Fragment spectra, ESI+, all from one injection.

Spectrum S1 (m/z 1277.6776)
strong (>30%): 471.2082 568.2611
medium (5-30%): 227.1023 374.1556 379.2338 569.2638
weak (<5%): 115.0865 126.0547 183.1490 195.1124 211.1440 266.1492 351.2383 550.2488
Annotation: No confident match or formula. Retention 3.7 min.

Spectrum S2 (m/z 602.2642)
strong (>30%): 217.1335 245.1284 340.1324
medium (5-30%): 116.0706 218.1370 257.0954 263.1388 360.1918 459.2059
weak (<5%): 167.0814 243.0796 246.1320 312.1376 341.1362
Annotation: Ion C29H40N5O7S+, likely [M+H]+ of C29H39N5O7S; structure open. Confidence 0.99. Retention 3.8 min.
Ranked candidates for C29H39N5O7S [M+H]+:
  CSCCC(NC(=O)C1CCC(=O)N1)C(=O)N1CCCC1C(=O)NC(Cc1ccccc1)C(=O)N1CCCC1C(=O)O (in silico), p=0.22
  not listed, p=0.78

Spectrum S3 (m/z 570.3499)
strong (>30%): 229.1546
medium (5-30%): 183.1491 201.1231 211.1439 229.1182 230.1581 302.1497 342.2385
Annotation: Unassigned. Retention 3.9 min.

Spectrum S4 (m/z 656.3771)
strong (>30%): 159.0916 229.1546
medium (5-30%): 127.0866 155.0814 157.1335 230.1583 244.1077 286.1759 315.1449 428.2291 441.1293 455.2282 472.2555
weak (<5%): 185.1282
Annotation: Unknown. Retention 4.0 min.

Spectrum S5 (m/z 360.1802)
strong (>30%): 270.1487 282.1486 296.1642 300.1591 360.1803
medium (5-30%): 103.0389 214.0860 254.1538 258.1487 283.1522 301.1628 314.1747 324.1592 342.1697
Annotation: Ion C20H26NO5+, likely [M+H]+ of C20H25NO5; structure open. Confidence 0.78. Retention 5.0 min.

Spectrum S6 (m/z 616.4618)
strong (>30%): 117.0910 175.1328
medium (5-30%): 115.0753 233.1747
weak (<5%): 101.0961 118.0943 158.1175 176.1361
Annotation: PPG (10), CC(O)COC(C)COC(C)COC(C)COC(C)COC(C)COC(C)COC(C)COC(C)COC(C)CO or a close isomer (C30H62O11, [M+NH4]+). Class: Organooxygen compounds. Confidence 0.94. Retention 6.0 min.
Ranked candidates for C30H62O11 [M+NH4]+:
  PPG (10), CC(O)COC(C)COC(C)COC(C)COC(C)COC(C)COC(C)COC(C)COC(C)COC(C)CO, p=0.48
  CC(O)COC(C)COC(C)COC(C)COC(C)COCC(C)OCC(C)OCC(C)OCC(C)OCC(C)O, p=0.10
  not listed, p=0.42

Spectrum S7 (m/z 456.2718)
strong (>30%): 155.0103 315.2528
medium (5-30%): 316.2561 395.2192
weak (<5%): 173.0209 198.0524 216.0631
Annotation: The ion is C20H43NO8P+. Class: Glycerophospholipids. Confidence 1.00. Retention 6.3 min.

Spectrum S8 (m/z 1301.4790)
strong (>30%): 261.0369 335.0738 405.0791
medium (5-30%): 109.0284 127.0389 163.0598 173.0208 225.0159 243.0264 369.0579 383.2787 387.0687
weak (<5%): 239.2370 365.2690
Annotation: Unknown. Retention 6.6 min.

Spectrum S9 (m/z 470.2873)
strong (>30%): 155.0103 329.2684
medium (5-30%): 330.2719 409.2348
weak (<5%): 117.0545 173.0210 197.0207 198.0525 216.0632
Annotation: The ion is C21H45NO8P+. Class: Glycerophospholipids. Confidence 1.00. Retention 6.7 min.

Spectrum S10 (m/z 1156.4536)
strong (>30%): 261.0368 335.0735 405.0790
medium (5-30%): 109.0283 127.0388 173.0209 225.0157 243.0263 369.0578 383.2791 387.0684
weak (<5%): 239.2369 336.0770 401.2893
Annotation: No annotation. Retention 6.8 min.

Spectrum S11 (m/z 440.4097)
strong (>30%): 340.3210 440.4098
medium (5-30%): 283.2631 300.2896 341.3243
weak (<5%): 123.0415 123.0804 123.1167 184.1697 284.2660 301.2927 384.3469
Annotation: Ion C27H54NO3+, likely [M+H]+ of C27H53NO3; structure open. Class: Fatty Acyls. Confidence 0.96. Retention 7.5 min.
Ranked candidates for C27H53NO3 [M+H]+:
  CCCCCCCCCCCCCCCC(=O)OCCN1C(C)(C)CC(O)CC1(C)C (in silico), p=0.21
  not listed, p=0.79

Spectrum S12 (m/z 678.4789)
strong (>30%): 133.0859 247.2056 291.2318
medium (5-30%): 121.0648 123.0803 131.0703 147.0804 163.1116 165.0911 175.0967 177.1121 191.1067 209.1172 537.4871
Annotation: The ion is C35H68NO11+. Class: Phenol ethers. Confidence 0.96. Retention 7.7 min.

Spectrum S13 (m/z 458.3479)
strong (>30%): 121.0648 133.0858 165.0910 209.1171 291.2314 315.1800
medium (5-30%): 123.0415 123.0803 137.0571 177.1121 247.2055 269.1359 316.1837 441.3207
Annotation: Ion C25H48NO6+, likely [M+NH4]+ of C25H44O6; structure open. Class: Benzene and substituted derivatives. Confidence 0.96. Retention 7.7 min.
Ranked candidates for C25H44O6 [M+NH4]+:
  CCCCCCC(C)(C)c1ccc(OCCOCCOCCOCCOCCO)cc1, p=0.43
  CCCCCCCCCc1ccc(OCCOCCOCCOCCOCCO)cc1, p=0.11
  CCCCCC(C)(CC)c1ccc(OCCOCCOCCOCCOCCO)cc1, p=0.04
  CCC(C)CCC(CC)c1ccc(OCCOCCOCCOCCOCCO)cc1, p=0.04
  not listed, p=0.38

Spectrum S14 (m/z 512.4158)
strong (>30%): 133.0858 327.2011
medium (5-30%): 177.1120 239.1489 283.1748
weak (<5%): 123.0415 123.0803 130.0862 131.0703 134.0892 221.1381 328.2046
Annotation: Ion C26H58NO8+, likely [M+NH4]+ of C26H54O8; structure open. Class: Organooxygen compounds. Confidence 0.96. Retention 7.8 min.
Ranked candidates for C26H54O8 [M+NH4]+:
  Dodecylheptaglycol, CCCCCCCCCCCCOCCOCCOCCOCCOCCOCCOCCO, p=0.38
  CCCCCCCCCCC(C)OCCOCCOCCOCCOCCOCCOCCO (in silico), p=0.04
  CCCCCCCC(CCCC)OCCOCCOCCOCCOCCOCCOCCO, p=0.04
  not listed, p=0.54

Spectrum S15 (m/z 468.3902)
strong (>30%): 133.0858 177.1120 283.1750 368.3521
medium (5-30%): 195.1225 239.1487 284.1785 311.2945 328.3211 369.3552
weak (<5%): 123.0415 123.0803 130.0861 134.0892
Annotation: The ion is C24H54NO7+. Class: Organooxygen compounds. Confidence 0.96. Retention 7.8 min.

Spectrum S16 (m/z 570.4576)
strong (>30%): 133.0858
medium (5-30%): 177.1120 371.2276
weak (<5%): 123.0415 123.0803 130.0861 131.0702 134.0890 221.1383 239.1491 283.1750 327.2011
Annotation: Ion C29H64NO9+, likely [M+NH4]+ of C29H60O9; structure open. Class: Organooxygen compounds. Confidence 0.92. Retention 8.0 min.
Ranked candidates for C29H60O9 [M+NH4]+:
  CCCCCCCCCCCC(C)OCCOCCOCCOCCOCCOCCOCCOCCO, p=0.27
  CCCCCCCCCCCCCOCCOCCOCCOCCOCCOCCOCCOCCO, p=0.18
  not listed, p=0.55

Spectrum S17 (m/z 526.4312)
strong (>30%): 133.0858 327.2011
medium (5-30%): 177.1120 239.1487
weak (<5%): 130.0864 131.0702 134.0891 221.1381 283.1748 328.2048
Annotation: Ion C27H60NO8+, likely [M+NH4]+ of C27H56O8; structure open. Class: Organooxygen compounds. Confidence 0.98. Retention 8.0 min.
Ranked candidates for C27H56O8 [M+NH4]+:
  CCCCCCCCCCCCCOCCOCCOCCOCCOCCOCCOCCO, p=0.17
  CCCCCCCCCCCC(C)OCCOCCOCCOCCOCCOCCOCCO (in silico), p=0.09
  not listed, p=0.74

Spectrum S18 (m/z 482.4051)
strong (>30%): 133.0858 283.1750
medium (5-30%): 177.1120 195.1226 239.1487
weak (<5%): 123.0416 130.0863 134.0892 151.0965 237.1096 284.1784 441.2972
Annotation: Ion C25H56NO7+, likely [M+NH4]+ of C25H52O7; structure open. Class: Organooxygen compounds. Confidence 0.90. Retention 8.0 min.
Ranked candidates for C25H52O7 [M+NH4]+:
  CCCCCCCCCCCCCOCCOCCOCCOCCOCCOCCO, p=0.24
  CCCCCCCCCCCC(C)OCCOCCOCCOCCOCCOCCO (in silico), p=0.08
  not listed, p=0.68

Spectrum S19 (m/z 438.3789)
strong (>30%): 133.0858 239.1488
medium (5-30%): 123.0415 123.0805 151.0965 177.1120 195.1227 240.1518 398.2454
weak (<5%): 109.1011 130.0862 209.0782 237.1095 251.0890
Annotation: Ion C23H52NO6+, likely [M+NH4]+ of C23H48O6; structure open. Class: Organooxygen compounds. Confidence 0.91. Retention 8.1 min.
Ranked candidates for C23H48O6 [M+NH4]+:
  2-[2-[2-[2-(2-tridecoxyethoxy)ethoxy]ethoxy]ethoxy]ethanol, CCCCCCCCCCCCCOCCOCCOCCOCCOCCO, p=0.13
  CCCCCCCCCCCC(C)OCCOCCOCCOCCOCCO (in silico), p=0.12
  not listed, p=0.75

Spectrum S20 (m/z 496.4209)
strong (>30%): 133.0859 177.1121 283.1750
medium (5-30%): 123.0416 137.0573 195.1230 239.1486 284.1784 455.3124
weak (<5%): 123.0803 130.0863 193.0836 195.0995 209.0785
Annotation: Ion C26H58NO7+, likely [M+NH4]+ of C26H54O7; structure open. Class: Organooxygen compounds. Confidence 0.91. Retention 8.3 min.
Ranked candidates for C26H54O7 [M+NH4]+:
  3,6,9,12,15,18-Hexaoxadotriacontan-1-ol, CCCCCCCCCCCCCCOCCOCCOCCOCCOCCOCCO, p=0.43
  CCCCCCCCCCCCC(C)OCCOCCOCCOCCOCCOCCO (in silico), p=0.07
  not listed, p=0.50

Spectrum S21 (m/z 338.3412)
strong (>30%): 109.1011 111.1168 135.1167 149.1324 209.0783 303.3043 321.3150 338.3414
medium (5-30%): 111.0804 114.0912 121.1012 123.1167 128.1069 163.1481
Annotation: Level 3: C22H43NO | [M+H]+ | FA 22:1 amide or isomer. Double-bond position and branching are not determined. Compound class: fatty acid amide. Retention 8.5 min.

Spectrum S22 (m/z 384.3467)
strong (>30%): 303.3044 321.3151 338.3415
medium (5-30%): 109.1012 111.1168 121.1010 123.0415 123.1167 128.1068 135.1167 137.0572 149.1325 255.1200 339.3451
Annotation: Ion C23H46NO3+, likely [M+H]+ of C23H45NO3; structure open. Confidence 0.98. Retention 8.5 min.

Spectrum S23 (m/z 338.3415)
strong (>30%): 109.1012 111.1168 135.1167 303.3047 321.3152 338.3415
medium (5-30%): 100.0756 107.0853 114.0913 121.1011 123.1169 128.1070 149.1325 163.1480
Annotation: Lipid FA 22:1 amide (C22H43NO, [M+H]+), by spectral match. Double-bond position and branching are not determined. Class: fatty acid amide. Retention 8.9 min.

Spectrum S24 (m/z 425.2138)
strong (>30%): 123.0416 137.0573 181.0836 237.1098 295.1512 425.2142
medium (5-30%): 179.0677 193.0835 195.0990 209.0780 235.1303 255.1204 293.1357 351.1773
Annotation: Ion C20H34NaO8+, likely [M+Na]+ of C20H34O8; structure open. Confidence 0.91. Retention 10.4 min.

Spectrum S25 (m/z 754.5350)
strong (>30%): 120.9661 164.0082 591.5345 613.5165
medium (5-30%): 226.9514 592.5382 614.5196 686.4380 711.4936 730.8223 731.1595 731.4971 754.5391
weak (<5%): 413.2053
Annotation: Ion C40H78NNaO8P+, likely [M+Na]+ of C40H78NO8P; structure open. Class: Glycerophospholipids. Confidence 0.95. Retention 10.7 min.

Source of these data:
Species: Streptomyces sp.
MS platform: Q Exactive
Medium: ISP-2 agar
Material: culture extract
Extract: methanol
Time: 14 days
Method: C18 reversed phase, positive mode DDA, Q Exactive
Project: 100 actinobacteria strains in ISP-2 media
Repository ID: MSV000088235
